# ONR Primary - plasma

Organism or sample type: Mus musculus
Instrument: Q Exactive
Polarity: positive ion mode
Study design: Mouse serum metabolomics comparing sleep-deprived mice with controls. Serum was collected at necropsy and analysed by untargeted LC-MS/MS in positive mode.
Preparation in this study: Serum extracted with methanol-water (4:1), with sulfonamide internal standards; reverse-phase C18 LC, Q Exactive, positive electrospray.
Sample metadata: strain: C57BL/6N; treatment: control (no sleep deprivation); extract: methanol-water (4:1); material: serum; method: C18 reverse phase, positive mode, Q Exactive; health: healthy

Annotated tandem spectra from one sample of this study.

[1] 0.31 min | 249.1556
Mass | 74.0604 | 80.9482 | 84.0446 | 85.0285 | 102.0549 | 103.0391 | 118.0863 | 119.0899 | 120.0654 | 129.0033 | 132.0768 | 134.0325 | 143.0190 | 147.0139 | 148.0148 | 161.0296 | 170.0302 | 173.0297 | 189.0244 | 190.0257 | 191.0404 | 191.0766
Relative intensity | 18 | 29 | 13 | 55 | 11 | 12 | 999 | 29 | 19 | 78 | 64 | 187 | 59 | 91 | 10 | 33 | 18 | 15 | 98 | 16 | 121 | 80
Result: Ion formula C9H21N4O4+; adduct and structure open. Another ion of the same compound would help confirm this. Confidence 0.94.
Peak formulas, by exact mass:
- 132.0768 = C4H10N3O2+
- 118.0863 = C5H12NO2+
- 85.0285 = C4H5O2+

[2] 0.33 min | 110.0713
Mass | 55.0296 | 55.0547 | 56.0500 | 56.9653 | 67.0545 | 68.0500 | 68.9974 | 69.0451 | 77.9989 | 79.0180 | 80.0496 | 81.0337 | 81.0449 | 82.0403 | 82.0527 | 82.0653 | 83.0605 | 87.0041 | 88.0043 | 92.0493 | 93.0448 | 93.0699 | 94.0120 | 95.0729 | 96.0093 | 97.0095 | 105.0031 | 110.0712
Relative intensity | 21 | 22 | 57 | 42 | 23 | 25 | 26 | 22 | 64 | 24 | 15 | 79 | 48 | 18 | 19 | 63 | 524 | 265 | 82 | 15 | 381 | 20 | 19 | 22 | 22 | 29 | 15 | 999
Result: Likely formula C5H7N3 ([M+H]+, ion C5H8N3+). Confidence 0.91.
Peak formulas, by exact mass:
- 110.0712 = C5H8N3+ precursor
- 93.0448 = C5H5N2+ (loss of NH3)
- 83.0605 = C4H7N2+ (loss of HCN)
- 81.0449 = C4H5N2+ (loss of CH3N)
- 69.0451 = C3H5N2+ (loss of C2H3N)
- 68.0500 = C4H6N+ (loss of CH2N2)
- 56.0500 = C3H6N+ (loss of C2H2N2)
- 55.0547 = C4H7+ (loss of CHN3)
Structure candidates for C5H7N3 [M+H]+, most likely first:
- 3,4-diaminopyridine, N=c1cc[nH]cc1N, p=0.20
- 3-methylpyrazin-2-amine, Cc1nccnc1N, p=0.04
- not listed, p=0.76

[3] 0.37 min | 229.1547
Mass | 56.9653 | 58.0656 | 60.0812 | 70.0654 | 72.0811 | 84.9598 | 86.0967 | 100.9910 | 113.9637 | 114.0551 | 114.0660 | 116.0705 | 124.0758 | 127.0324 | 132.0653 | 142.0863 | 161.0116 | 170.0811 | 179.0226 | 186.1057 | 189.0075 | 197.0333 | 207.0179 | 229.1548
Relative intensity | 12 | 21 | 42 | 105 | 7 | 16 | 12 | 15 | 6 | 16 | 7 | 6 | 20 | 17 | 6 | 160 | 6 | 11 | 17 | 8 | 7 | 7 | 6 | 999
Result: Ion formula C11H21N2O3+; adduct and structure open. Class: Carboxylic acids and derivatives. Confidence 0.99.
Peak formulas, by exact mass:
- 229.1548 = C11H21N2O3+ precursor
- 170.0811 = C8H12NO3+ (loss of C3H9N)
- 142.0863 = C7H12NO2+ (loss of C4H9NO)
- 124.0758 = C7H10NO+
- 114.0551 = C5H8NO2+
- 86.0967 = C5H12N+
- 72.0811 = C4H10N+
- 70.0654 = C4H8N+
- 60.0812 = C3H10N+
- 58.0656 = C3H8N+
Structure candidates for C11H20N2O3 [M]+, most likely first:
- Tmap, CC(C(=O)N1CCCC1C(=O)[O-])[N+](C)(C)C, p=0.30
- not listed, p=0.70

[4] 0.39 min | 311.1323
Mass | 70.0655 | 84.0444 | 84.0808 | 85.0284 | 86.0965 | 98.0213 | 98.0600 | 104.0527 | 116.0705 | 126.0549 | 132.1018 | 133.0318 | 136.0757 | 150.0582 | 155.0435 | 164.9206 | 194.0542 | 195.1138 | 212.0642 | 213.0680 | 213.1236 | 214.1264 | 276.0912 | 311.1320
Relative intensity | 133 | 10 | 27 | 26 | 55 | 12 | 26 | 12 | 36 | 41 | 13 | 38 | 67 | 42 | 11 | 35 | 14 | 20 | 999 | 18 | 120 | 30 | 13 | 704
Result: Likely formula C11H20N4O5 ([M+Na]+, ion C11H20N4NaO5+). Confidence 0.97.
Peak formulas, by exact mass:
- 311.1320 = C11H20N4NaO5+ precursor
- 213.1236 = C10H17N2O3+ (loss of CH3N2NaO2)
- 212.0642 = C6H11N3NaO4+ (loss of C5H9NO)
- 136.0757 = C8H10NO+
- 126.0549 = C6H8NO2+
- 86.0965 = C5H12N+
- 70.0655 = C4H8N+

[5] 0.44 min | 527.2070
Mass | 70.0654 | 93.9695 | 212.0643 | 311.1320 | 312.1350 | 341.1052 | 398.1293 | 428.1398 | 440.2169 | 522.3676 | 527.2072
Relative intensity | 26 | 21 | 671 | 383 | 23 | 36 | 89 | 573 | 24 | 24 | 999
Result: Likely formula C19H32N6O10 ([M+Na]+, ion C19H32N6NaO10+). Confidence 0.96.
Peak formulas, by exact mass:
- 527.2072 = C19H32N6NaO10+ precursor
- 341.1052 = C8H17N6O9+
- 212.0643 = C6H11N3NaO4+

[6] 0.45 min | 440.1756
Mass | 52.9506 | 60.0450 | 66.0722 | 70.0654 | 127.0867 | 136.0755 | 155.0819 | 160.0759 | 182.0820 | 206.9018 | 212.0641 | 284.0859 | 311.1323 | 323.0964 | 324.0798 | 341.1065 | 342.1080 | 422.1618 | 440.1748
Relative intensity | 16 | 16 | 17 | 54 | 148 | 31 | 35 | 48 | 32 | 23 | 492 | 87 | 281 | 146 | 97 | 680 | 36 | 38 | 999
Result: Likely formula C16H27N5O8 ([M+Na]+, ion C16H27N5NaO8+). Confidence 0.98.
Peak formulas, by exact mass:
- 440.1748 = C16H27N5NaO8+ precursor
- 341.1065 = C11H18N4NaO7+ (loss of C5H9NO)
- 324.0798 = C11H15N3NaO7+
- 323.0964 = C11H16N4NaO6+
- 311.1323 = C11H20N4NaO5+
- 284.0859 = C9H15N3NaO6+
- 212.0641 = C6H11N3NaO4+
- 182.0820 = C9H12NO3+
- 160.0759 = C10H10NO+
- 155.0819 = C7H11N2O2+
- 136.0755 = C8H10NO+
- 127.0867 = C6H11N2O+
- 70.0654 = C4H8N+
Structure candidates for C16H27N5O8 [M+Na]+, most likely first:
- CC(C)C(NC(=O)CNC(=O)C(CC(N)=O)NC(=O)CCC(N)C(=O)O)C(=O)O (in silico), p=0.11
- not listed, p=0.89

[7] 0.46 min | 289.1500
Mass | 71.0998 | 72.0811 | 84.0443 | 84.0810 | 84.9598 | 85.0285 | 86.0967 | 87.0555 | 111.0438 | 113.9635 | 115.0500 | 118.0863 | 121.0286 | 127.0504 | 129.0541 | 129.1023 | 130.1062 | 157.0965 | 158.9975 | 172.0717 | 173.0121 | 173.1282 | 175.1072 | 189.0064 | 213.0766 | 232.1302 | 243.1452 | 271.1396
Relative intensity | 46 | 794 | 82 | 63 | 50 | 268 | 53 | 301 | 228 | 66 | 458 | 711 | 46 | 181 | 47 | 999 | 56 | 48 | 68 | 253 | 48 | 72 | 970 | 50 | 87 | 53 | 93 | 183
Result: Likely formula C11H20N4O5 ([M+H]+, ion C11H21N4O5+). Confidence 0.96.
Peak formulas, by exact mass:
- 271.1396 = C11H19N4O4+ (loss of H2O)
- 243.1452 = C10H19N4O3+ (loss of CH2O2)
- 175.1072 = C7H15N2O3+
- 173.1282 = C8H17N2O2+
- 172.0717 = C6H10N3O3+
- 157.0965 = C7H13N2O2+
- 129.1023 = C6H13N2O+
- 127.0504 = C5H7N2O2+
- 121.0286 = C7H5O2+
- 118.0863 = C5H12NO2+
- 115.0500 = C4H7N2O2+
- 111.0438 = C6H7O2+
- 87.0555 = C3H7N2O+
- 86.0967 = C5H12N+
- 85.0285 = C4H5O2+
- 84.0810 = C5H10N+
- 84.0443 = C4H6NO+
- 72.0811 = C4H10N+
Structure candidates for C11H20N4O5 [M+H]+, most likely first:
- CC(C)C(NC(=O)CNC(=O)CNC(=O)CN)C(=O)O (in silico), p=0.22
- not listed, p=0.78

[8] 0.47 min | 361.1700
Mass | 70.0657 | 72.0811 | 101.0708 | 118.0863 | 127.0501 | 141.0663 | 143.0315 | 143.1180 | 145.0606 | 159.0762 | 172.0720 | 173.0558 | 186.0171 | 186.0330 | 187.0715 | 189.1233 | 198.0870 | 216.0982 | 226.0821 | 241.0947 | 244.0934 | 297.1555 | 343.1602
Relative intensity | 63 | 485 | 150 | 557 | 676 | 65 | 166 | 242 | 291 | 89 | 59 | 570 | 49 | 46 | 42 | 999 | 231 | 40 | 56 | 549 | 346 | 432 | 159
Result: Likely formula C14H24N4O7 ([M+H]+, ion C14H25N4O7+). Confidence 0.99.
Peak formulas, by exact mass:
- 343.1602 = C14H23N4O6+ (loss of H2O)
- 297.1555 = C13H21N4O4+ (loss of CH2O2 + H2O)
- 244.0934 = C9H14N3O5+
- 241.0947 = C11H15NO5+•
- 226.0821 = C9H12N3O4+
- 216.0982 = C8H14N3O4+
- 198.0870 = C8H12N3O3+
- 189.1233 = C8H17N2O3+
- 187.0715 = C7H11N2O4+
- 173.0558 = C6H9N2O4+
- 172.0720 = C6H10N3O3+
- 159.0762 = C6H11N2O3+
- 145.0606 = C5H9N2O3+
- 143.1180 = C7H15N2O+
- 141.0663 = C6H9N2O2+
- 127.0501 = C5H7N2O2+
- 118.0863 = C5H12NO2+
- 101.0708 = C4H9N2O+
- 72.0811 = C4H10N+
- 70.0657 = C4H8N+
Structure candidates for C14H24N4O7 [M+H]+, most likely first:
- CC(NC(=O)C(CC(=O)O)NC(=O)CN)C(=O)NC(C(=O)O)C(C)C (in silico), p=0.19
- not listed, p=0.81

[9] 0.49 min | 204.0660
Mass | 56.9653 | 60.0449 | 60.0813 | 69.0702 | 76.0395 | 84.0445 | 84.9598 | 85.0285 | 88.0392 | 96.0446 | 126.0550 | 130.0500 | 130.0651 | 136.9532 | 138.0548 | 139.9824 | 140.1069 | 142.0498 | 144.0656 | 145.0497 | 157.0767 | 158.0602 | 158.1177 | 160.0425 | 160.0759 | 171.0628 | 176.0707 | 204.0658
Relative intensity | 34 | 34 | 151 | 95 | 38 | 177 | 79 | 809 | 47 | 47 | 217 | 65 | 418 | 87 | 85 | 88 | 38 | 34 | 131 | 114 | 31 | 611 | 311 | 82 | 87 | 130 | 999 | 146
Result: Likely formula C11H9NO3 ([M+H]+, ion C11H10NO3+). Confidence 0.85.
Peak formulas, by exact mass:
- 204.0658 = C11H10NO3+ precursor
- 176.0707 = C10H10NO2+ (loss of CO)
- 160.0759 = C10H10NO+ (loss of CO2)
- 158.0602 = C10H8NO+ (loss of CH2O2)
- 138.0548 = C7H8NO2+ (loss of C4H2O)
- 130.0651 = C9H8N+ (loss of C2H2O3)
- 96.0446 = C5H6NO+
- 88.0392 = C3H6NO2+
- 85.0285 = C4H5O2+
- 84.0445 = C4H6NO+
Structure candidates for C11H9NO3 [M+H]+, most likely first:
- Indole-3-pyrubate, O=C(O)C(=O)Cc1c[nH]c2ccccc12, p=0.48
- 3-(1H-indol-2-yl)-2-oxopropanoic acid, O=C(O)C(=O)Cc1cc2ccccc2[nH]1, p=0.05
- not listed, p=0.47

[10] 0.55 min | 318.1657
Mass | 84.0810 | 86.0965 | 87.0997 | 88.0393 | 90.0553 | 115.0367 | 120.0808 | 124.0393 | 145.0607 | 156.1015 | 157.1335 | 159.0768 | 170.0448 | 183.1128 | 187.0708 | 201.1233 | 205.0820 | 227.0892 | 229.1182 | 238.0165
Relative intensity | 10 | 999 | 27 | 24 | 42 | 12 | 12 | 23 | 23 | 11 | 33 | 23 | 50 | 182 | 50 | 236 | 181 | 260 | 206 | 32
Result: Likely formula C13H23N3O6 ([M+H]+, ion C13H24N3O6+). Class: Polypeptides. Confidence 0.97.
Peak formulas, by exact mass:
- 229.1182 = C10H17N2O4+ (loss of C3H7NO2)
- 227.0892 = C9H13N3O4+•
- 205.0820 = C7H13N2O5+
- 201.1233 = C9H17N2O3+
- 187.0708 = C7H11N2O4+
- 183.1128 = C9H15N2O2+
- 170.0448 = C7H8NO4+
- 90.0553 = C3H8NO2+
- 86.0965 = C5H12N+
Structure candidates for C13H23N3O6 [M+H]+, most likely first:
- Ile-Asp-Ala, CCC(C)C(N)C(=O)NC(CC(=O)O)C(=O)NC(C)C(=O)O, p=0.43
- Leu-Asp-Ala, CC(C)CC(N)C(=O)NC(CC(=O)O)C(=O)NC(C)C(=O)O, p=0.09
- not listed, p=0.48

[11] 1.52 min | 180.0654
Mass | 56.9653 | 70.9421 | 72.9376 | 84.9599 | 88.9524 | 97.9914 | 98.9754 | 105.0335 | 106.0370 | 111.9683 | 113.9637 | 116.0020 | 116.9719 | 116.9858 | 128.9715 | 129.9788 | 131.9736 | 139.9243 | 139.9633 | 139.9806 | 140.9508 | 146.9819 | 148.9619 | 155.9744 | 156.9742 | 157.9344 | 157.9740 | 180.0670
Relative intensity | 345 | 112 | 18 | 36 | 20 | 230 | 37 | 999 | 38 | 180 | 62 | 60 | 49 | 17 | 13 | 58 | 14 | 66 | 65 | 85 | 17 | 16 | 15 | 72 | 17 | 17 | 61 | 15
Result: Ion formula C9H10NO3+; adduct and structure open. Confidence 0.99.
Peak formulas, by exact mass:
- 180.0670 = C9H10NO3+ precursor
- 105.0335 = C7H5O+ (loss of C2H5NO2)

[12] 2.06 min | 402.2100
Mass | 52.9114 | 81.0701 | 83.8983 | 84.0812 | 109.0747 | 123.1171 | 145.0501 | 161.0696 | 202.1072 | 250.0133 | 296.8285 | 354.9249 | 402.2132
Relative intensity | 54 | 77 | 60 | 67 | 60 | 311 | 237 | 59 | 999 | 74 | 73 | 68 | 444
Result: Likely formula C19H31NO8 ([M+H]+, ion C19H32NO8+). Confidence 0.95.
Peak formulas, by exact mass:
- 402.2132 = C19H32NO8+ precursor
- 202.1072 = C9H16NO4+
- 145.0501 = C6H9O4+
- 123.1171 = C9H15+
- 84.0812 = C5H10N+
- 81.0701 = C6H9+
Structure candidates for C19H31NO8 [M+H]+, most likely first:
- CC1(C)CC(OC(=O)CCC(=O)O)CC(C)(C)N1CCOC(=O)CCC(=O)O (in silico), p=0.22
- not listed, p=0.78
